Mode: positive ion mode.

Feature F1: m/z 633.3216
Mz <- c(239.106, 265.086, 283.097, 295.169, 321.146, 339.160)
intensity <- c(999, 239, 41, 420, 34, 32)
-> Unknown. RT = 482 s

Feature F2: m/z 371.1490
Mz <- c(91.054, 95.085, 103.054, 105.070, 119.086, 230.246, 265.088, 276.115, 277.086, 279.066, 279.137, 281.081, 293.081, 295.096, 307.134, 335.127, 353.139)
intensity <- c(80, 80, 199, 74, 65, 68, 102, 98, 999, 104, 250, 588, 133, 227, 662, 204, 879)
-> The ion is C21H23O6+. RT = 483 s.
Peak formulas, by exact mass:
- 91.054: C7H7+
- 95.085: C7H11+
- 103.054: C8H7+
- 105.070: C8H9+
- 119.086: C9H11+
- 277.086: C18H13O3+ loss of C3H10O3
- 279.137: C19H19O2+ loss of C2H4O4
- 281.081: C17H13O4+ loss of C4H10O2
- 293.081: C18H13O4+ loss of C3H10O2
- 295.096: C18H15O4+ loss of C3H8O2
- 307.134: C20H19O3+ loss of CH2O2 + H2O
- 335.127: C21H19O4+ loss of 2 H2O
- 353.139: C21H21O5+ loss of H2O

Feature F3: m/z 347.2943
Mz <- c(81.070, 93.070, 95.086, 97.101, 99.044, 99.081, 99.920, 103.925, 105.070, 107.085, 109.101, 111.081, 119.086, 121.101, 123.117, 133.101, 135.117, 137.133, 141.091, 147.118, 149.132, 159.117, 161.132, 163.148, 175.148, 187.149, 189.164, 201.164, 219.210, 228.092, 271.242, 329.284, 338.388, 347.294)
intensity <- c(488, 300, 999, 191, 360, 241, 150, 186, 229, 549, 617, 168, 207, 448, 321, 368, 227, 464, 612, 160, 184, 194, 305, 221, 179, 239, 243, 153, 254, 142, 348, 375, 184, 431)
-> The ion is C23H39O2+. RT = 493 s.
Peak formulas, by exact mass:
- 81.070: C6H9+
- 93.070: C7H9+
- 95.086: C7H11+
- 97.101: C7H13+
- 99.044: C5H7O2+
- 99.081: C6H11O+
- 105.070: C8H9+
- 107.085: C8H11+
- 109.101: C8H13+
- 111.081: C7H11O+
- 119.086: C9H11+
- 121.101: C9H13+
- 123.117: C9H15+
- 133.101: C10H13+
- 135.117: C10H15+
- 137.133: C10H17+
- 141.091: C8H13O2+
- 149.132: C11H17+
- 159.117: C12H15+
- 161.132: C12H17+
- 163.148: C12H19+
- 175.148: C13H19+
- 189.164: C14H21+
- 201.164: C15H21+
- 219.210: C16H27+
- 271.242: C20H31+ loss of C3H8O2
- 329.284: C23H37O+ loss of H2O
- 347.294: C23H39O2+ (precursor)

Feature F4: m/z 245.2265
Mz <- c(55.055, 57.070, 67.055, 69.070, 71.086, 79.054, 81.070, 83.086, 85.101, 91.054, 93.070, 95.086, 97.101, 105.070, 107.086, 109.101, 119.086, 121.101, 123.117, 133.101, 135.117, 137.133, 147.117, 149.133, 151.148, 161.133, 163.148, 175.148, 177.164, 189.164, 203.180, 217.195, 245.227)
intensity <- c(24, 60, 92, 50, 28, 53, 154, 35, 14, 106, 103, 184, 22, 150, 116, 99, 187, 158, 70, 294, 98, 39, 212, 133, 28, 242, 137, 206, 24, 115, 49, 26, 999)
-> The ion is C18H29+. RT = 476 s.
Peak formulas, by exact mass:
- 55.055: C4H7+
- 57.070: C4H9+
- 67.055: C5H7+
- 69.070: C5H9+
- 71.086: C5H11+
- 79.054: C6H7+
- 81.070: C6H9+
- 83.086: C6H11+
- 85.101: C6H13+
- 91.054: C7H7+
- 93.070: C7H9+
- 95.086: C7H11+
- 97.101: C7H13+
- 105.070: C8H9+
- 107.086: C8H11+
- 109.101: C8H13+
- 119.086: C9H11+
- 121.101: C9H13+
- 123.117: C9H15+
- 133.101: C10H13+
- 135.117: C10H15+
- 137.133: C10H17+
- 147.117: C11H15+ loss of C7H14
- 149.133: C11H17+ loss of C7H12
- 151.148: C11H19+ loss of C7H10
- 161.133: C12H17+ loss of C6H12
- 163.148: C12H19+ loss of C6H10
- 175.148: C13H19+ loss of C5H10
- 177.164: C13H21+ loss of C5H8
- 189.164: C14H21+ loss of C4H8
- 203.180: C15H23+ loss of C3H6
- 217.195: C16H25+ loss of C2H4
- 245.227: C18H29+ (precursor)

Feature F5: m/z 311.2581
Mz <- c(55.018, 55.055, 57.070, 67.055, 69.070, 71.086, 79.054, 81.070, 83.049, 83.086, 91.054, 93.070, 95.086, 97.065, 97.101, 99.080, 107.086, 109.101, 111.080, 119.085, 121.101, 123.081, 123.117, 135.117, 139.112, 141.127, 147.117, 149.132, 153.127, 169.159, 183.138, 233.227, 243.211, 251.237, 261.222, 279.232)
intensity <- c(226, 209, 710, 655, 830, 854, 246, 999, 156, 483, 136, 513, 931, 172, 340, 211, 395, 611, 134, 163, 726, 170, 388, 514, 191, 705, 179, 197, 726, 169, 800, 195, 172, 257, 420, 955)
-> The ion is C19H35O3+. RT = 474 s.
Peak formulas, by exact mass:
- 55.018: C3H3O+
- 55.055: C4H7+
- 57.070: C4H9+
- 67.055: C5H7+
- 69.070: C5H9+
- 71.086: C5H11+
- 79.054: C6H7+
- 81.070: C6H9+
- 83.049: C5H7O+
- 83.086: C6H11+
- 91.054: C7H7+
- 93.070: C7H9+
- 95.086: C7H11+
- 97.065: C6H9O+
- 97.101: C7H13+
- 99.080: C6H11O+
- 107.086: C8H11+
- 109.101: C8H13+
- 111.080: C7H11O+
- 119.085: C9H11+
- 121.101: C9H13+
- 123.081: C8H11O+
- 123.117: C9H15+
- 135.117: C10H15+
- 139.112: C9H15O+
- 141.127: C9H17O+
- 147.117: C11H15+
- 149.132: C11H17+
- 153.127: C10H17O+
- 169.159: C11H21O+
- 183.138: C11H19O2+
- 233.227: C17H29+ loss of C2H6O3
- 243.211: C18H27+ loss of CH8O3
- 251.237: C17H31O+ loss of C2H4O2
- 261.222: C18H29O+ loss of CH6O2
- 279.232: C18H31O2+ loss of CH4O

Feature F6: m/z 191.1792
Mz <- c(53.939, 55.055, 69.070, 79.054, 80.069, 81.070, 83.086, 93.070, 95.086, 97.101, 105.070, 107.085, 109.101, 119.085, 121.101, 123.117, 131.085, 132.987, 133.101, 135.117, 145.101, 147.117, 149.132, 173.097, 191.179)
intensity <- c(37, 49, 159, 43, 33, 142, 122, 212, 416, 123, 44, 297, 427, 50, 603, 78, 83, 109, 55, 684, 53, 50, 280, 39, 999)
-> The ion is C14H23+. RT = 488 s.
Peak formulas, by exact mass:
- 55.055: C4H7+
- 69.070: C5H9+
- 79.054: C6H7+
- 81.070: C6H9+
- 83.086: C6H11+
- 93.070: C7H9+ loss of C7H14
- 95.086: C7H11+ loss of C7H12
- 97.101: C7H13+ loss of C7H10
- 105.070: C8H9+ loss of C6H14
- 107.085: C8H11+ loss of C6H12
- 109.101: C8H13+ loss of C6H10
- 119.085: C9H11+ loss of C5H12
- 121.101: C9H13+ loss of C5H10
- 123.117: C9H15+ loss of C5H8
- 133.101: C10H13+ loss of C4H10
- 135.117: C10H15+ loss of C4H8
- 147.117: C11H15+ loss of C3H8
- 149.132: C11H17+ loss of C3H6
- 191.179: C14H23+ (precursor)

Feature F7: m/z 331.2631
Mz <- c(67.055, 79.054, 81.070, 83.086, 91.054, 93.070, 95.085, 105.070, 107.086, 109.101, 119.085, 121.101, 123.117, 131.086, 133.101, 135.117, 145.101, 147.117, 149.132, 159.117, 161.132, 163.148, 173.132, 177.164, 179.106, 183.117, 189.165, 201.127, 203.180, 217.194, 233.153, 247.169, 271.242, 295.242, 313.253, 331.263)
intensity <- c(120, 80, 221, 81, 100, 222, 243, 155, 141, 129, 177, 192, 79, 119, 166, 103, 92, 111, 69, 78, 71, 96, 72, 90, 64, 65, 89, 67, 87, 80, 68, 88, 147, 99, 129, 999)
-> The ion is C22H35O2+. Class: Fatty Acyls. RT = 487 s.
Peak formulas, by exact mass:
- 67.055: C5H7+
- 79.054: C6H7+
- 81.070: C6H9+
- 83.086: C6H11+
- 91.054: C7H7+
- 93.070: C7H9+
- 95.085: C7H11+
- 105.070: C8H9+
- 107.086: C8H11+
- 109.101: C8H13+
- 119.085: C9H11+
- 121.101: C9H13+
- 123.117: C9H15+
- 131.086: C10H11+
- 133.101: C10H13+
- 135.117: C10H15+
- 145.101: C11H13+
- 147.117: C11H15+
- 149.132: C11H17+
- 159.117: C12H15+
- 161.132: C12H17+
- 163.148: C12H19+
- 173.132: C13H17+
- 177.164: C13H21+
- 179.106: C11H15O2+
- 189.165: C14H21+
- 201.127: C14H17O+
- 203.180: C15H23+
- 217.194: C16H25+
- 233.153: C15H21O2+ loss of C7H14
- 247.169: C16H23O2+ loss of C6H12
- 271.242: C20H31+ loss of C2H4O2
- 295.242: C22H31+ loss of 2 H2O
- 313.253: C22H33O+ loss of H2O
- 331.263: C22H35O2+ (precursor)

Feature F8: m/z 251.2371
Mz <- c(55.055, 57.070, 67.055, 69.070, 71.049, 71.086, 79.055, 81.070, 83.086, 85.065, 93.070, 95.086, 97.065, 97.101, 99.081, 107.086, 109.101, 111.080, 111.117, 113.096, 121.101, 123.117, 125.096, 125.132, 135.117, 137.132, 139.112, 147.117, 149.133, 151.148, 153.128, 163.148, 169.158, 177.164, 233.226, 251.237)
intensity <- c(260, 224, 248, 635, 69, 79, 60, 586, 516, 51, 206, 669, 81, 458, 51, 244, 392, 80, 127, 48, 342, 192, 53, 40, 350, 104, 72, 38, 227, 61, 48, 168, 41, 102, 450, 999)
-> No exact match. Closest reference: FA 18:1 ([M+H-H2O]+ 265.2526), shifted by -14.0157 (-CH2). Ion formula C17H31O+. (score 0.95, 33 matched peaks). RT = 480 s.
Peak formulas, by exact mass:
- 55.055: C4H7+
- 57.070: C4H9+
- 67.055: C5H7+
- 69.070: C5H9+
- 71.049: C4H7O+
- 71.086: C5H11+
- 79.055: C6H7+
- 81.070: C6H9+
- 83.086: C6H11+
- 85.065: C5H9O+
- 93.070: C7H9+
- 95.086: C7H11+
- 97.065: C6H9O+
- 97.101: C7H13+
- 99.081: C6H11O+
- 107.086: C8H11+
- 109.101: C8H13+
- 111.080: C7H11O+
- 111.117: C8H15+
- 113.096: C7H13O+
- 121.101: C9H13+
- 123.117: C9H15+
- 125.096: C8H13O+
- 125.132: C9H17+
- 135.117: C10H15+
- 137.132: C10H17+
- 139.112: C9H15O+
- 149.133: C11H17+
- 151.148: C11H19+
- 153.128: C10H17O+ loss of C7H14
- 163.148: C12H19+ loss of C5H12O
- 177.164: C13H21+ loss of C4H10O
- 233.226: C17H29+ loss of H2O
- 251.237: C17H31O+ (precursor)

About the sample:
Source given for the study: environmental samples
Acquired on: Q Exactive
Preparation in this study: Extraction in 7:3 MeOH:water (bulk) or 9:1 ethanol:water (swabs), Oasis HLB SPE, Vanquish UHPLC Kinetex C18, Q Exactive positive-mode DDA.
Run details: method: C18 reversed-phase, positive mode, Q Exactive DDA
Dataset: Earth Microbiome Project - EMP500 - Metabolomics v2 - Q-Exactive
